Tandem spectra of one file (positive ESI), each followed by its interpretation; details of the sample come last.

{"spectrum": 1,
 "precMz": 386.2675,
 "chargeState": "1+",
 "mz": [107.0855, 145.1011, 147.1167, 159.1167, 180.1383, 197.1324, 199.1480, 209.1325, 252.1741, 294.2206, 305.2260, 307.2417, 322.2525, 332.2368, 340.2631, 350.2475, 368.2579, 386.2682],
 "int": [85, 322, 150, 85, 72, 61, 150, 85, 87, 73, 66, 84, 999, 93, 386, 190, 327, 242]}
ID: Composition C24H36NO3+; not identified further. Retention 355 s.
Assigned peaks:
- 386.2682 C24H36NO3+ (precursor)
- 368.2579 C24H34NO2+ loss of H2O
- 350.2475 C24H32NO+ loss of 2 H2O
- 340.2631 C23H34NO+ loss of CH2O2
- 332.2368 C24H30N+ loss of 3 H2O
- 322.2525 C23H32N+ loss of CH2O2 + H2O
- 307.2417 C23H31+ loss of CH5NO3
- 305.2260 C23H29+ loss of CH7NO3
- 294.2206 C21H28N+ loss of C3H8O3
- 252.1741 C18H22N+
- 209.1325 C16H17+
- 199.1480 C15H19+
- 197.1324 C15H17+
- 180.1383 C11H18NO+
- 159.1167 C12H15+
- 147.1167 C11H15+
- 145.1011 C11H13+
- 107.0855 C8H11+

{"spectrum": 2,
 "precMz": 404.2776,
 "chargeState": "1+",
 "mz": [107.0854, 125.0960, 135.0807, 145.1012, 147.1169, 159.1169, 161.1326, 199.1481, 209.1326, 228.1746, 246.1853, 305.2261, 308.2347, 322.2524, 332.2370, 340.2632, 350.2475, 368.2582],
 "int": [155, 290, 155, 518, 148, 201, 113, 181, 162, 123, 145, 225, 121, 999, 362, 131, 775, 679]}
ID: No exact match. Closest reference: 3a-7,12-diketo-cholanic-acid, CC(CCC(=O)O)C1CCC2C3C(=O)CC4CC(O)CCC4(C)C3CC(=O)C12C ([M+H]+ 405.2636), shifted by -0.9840 (+HN -O). So [M+H]+ of C24H37NO4. The formula is firmer than the structure. Retention 352 s.
Assigned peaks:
- 368.2582 C24H34NO2+ loss of 2 H2O
- 350.2475 C24H32NO+ loss of 3 H2O
- 340.2632 C23H34NO+ loss of CH2O2 + H2O
- 332.2370 C24H30N+ loss of H8O4
- 322.2524 C23H32N+ loss of CH6O4
- 305.2261 C23H29+ loss of CH9NO4
- 228.1746 C16H22N+
- 209.1326 C16H17+
- 199.1481 C15H19+
- 161.1326 C12H17+
- 159.1169 C12H15+
- 147.1169 C11H15+
- 145.1012 C11H13+
- 107.0854 C8H11+

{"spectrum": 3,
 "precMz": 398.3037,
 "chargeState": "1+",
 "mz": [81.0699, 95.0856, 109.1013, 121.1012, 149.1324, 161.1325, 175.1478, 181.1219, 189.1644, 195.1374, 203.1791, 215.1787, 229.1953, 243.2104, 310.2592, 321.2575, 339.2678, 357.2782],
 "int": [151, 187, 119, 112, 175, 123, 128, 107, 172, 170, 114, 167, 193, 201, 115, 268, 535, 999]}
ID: Best ion formula, uncertain: C26H40NO2+. Retention 351 s.
Assigned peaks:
- 357.2782 C24H37O2+ loss of C2H3N
- 339.2678 C24H35O+ loss of C2H5NO
- 321.2575 C24H33+ loss of C2H7NO2
- 243.2104 C18H27+
- 229.1953 C17H25+
- 215.1787 C16H23+
- 203.1791 C15H23+
- 195.1374 C12H19O2+
- 189.1644 C14H21+
- 181.1219 C11H17O2+
- 175.1478 C13H19+
- 161.1325 C12H17+
- 149.1324 C11H17+
- 121.1012 C9H13+
- 109.1013 C8H13+
- 95.0856 C7H11+
- 81.0699 C6H9+

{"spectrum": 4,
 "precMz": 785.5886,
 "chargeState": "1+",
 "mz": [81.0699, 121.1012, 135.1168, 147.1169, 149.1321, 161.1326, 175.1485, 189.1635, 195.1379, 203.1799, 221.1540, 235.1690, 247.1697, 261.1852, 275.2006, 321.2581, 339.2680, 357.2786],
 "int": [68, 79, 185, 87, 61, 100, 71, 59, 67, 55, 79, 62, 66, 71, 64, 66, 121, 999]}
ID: Composition C48H81O8+; not identified further. Retention 351 s.
Chance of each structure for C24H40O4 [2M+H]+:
- Deoxycholic acid, CC(CCC(=O)O)C1CCC2C3CCC4CC(O)CCC4(C)C3CC(O)C12C (30%)
- ChenoDeoxyCholic acid, CC(CCC(=O)O)C1CCC2C3C(O)CC4CC(O)CCC4(C)C3CCC12C (14%)
- Hyodeoxycholic acid, CC(CCC(=O)O)C1CCC2C3CC(O)C4CC(O)CCC4(C)C3CCC12C (7%)
- 1beta,3alpha-Dihydroxy-5beta-cholan-24-oic Acid, CC(CCC(=O)O)C1CCC2C3CCC4CC(O)CC(O)C4(C)C3CCC12C (4%)
- CC(CCC(=O)O)C1CCC2C3CCC4CC(O)CCC4(C)C3C(O)CC12C (4%)
- something else (41%)
Assigned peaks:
- 357.2786 C24H37O2+
- 339.2680 C24H35O+
- 321.2581 C24H33+
- 275.2006 C18H27O2+
- 261.1852 C17H25O2+
- 247.1697 C16H23O2+
- 235.1690 C15H23O2+
- 221.1540 C14H21O2+
- 203.1799 C15H23+
- 195.1379 C12H19O2+
- 189.1635 C14H21+
- 175.1485 C13H19+
- 161.1326 C12H17+
- 149.1321 C11H17+
- 147.1169 C11H15+
- 135.1168 C10H15+
- 121.1012 C9H13+
- 81.0699 C6H9+

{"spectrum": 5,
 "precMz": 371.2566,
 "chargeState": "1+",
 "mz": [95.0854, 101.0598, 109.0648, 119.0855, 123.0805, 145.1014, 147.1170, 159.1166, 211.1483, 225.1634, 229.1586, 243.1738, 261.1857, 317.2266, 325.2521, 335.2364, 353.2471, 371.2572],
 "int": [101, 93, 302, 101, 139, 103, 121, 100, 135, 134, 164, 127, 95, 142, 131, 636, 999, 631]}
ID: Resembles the [M+H-H2O]+ spectrum of Deoxycholic acid (CC(CCC(=O)O)C1CCC2C3CCC4CC(O)CCC4(C)C3CC(O)C12C, m/z 375.2894); the precursor differs by -H4. Ion formula C24H35O3+. The scaffold is a hypothesis. Retention 356 s.
Assigned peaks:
- 371.2572 C24H35O3+ (precursor)
- 353.2471 C24H33O2+ loss of H2O
- 335.2364 C24H31O+ loss of 2 H2O
- 317.2266 C24H29+ loss of 3 H2O
- 261.1857 C17H25O2+
- 243.1738 C17H23O+
- 229.1586 C16H21O+
- 225.1634 C17H21+
- 211.1483 C16H19+
- 159.1166 C12H15+
- 147.1170 C11H15+
- 145.1014 C11H13+
- 119.0855 C9H11+
- 95.0854 C7H11+

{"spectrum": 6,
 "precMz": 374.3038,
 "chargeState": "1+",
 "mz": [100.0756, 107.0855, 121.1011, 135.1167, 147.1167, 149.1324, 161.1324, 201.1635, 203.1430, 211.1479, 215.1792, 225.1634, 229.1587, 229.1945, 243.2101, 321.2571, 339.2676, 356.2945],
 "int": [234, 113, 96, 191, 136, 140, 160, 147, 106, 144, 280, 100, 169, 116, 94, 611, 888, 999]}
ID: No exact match. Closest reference: glycodeoxycholic acid, CC(CCC(=O)NCC(=O)O)C1CCC2C3CCC4CC(O)CCC4(C)C3CC(O)C12C ([M+H-H2O]+ 432.3108), shifted by -58.0055 (-C2H2O2). Ion formula C24H40NO2+. Treat the relationship as a lead only. Retention 356 s.
Assigned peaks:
- 356.2945 C24H38NO+ loss of H2O
- 339.2676 C24H35O+ loss of H2O + NH3
- 321.2571 C24H33+ loss of 2 H2O + NH3
- 243.2101 C18H27+
- 229.1945 C17H25+
- 229.1587 C16H21O+
- 215.1792 C16H23+
- 203.1430 C14H19O+
- 201.1635 C15H21+
- 161.1324 C12H17+
- 149.1324 C11H17+
- 147.1167 C11H15+
- 135.1167 C10H15+
- 121.1011 C9H13+
- 107.0855 C8H11+
- 100.0756 C5H10NO+

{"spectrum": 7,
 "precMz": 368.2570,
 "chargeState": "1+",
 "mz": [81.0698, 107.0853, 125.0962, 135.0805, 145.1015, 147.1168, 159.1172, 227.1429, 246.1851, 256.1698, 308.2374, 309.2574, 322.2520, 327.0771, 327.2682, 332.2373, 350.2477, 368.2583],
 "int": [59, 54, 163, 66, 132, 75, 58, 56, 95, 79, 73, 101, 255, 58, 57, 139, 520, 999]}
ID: Composition C24H34NO2+; not identified further. May be an in-source fragment of scan 1. Retention 353 s.
Assigned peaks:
- 368.2583 C24H34NO2+ (precursor)
- 350.2477 C24H32NO+ loss of H2O
- 332.2373 C24H30N+ loss of 2 H2O
- 322.2520 C23H32N+ loss of CH2O2
- 309.2574 C23H33+ loss of CHNO2
- 308.2374 C22H30N+ loss of C2H4O2
- 256.1698 C17H22NO+
- 246.1851 C16H24NO+
- 227.1429 C16H19O+
- 159.1172 C12H15+
- 147.1168 C11H15+
- 145.1015 C11H13+
- 135.0805 C9H11O+
- 125.0962 C8H13O+
- 107.0853 C8H11+
- 81.0698 C6H9+

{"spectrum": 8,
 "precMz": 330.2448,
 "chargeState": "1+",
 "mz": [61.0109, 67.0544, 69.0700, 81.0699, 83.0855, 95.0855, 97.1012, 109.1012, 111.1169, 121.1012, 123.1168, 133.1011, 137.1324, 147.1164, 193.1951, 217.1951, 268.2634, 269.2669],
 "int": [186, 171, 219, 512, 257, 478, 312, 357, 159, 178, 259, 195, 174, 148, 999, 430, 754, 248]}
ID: Best formula C18H35NO2S as [M+H]+; not identified further. Retention 355 s.
Assigned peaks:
- 268.2634 C17H34NO+ loss of CH2OS
- 217.1951 C16H25+
- 193.1951 C14H25+
- 147.1164 C11H15+
- 137.1324 C10H17+
- 133.1011 C10H13+
- 123.1168 C9H15+
- 121.1012 C9H13+
- 111.1169 C8H15+
- 109.1012 C8H13+
- 97.1012 C7H13+
- 95.0855 C7H11+
- 83.0855 C6H11+
- 81.0699 C6H9+
- 69.0700 C5H9+
- 67.0544 C5H7+
- 61.0109 C2H5S+

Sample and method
Sample origin: Hyaena hyaena
Acquired on: Q Exactive
Extract: 50% methanol
Material: feces
Method: LC-MS/MS, Q Exactive, DDA
Data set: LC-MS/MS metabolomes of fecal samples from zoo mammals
Tags: Feces
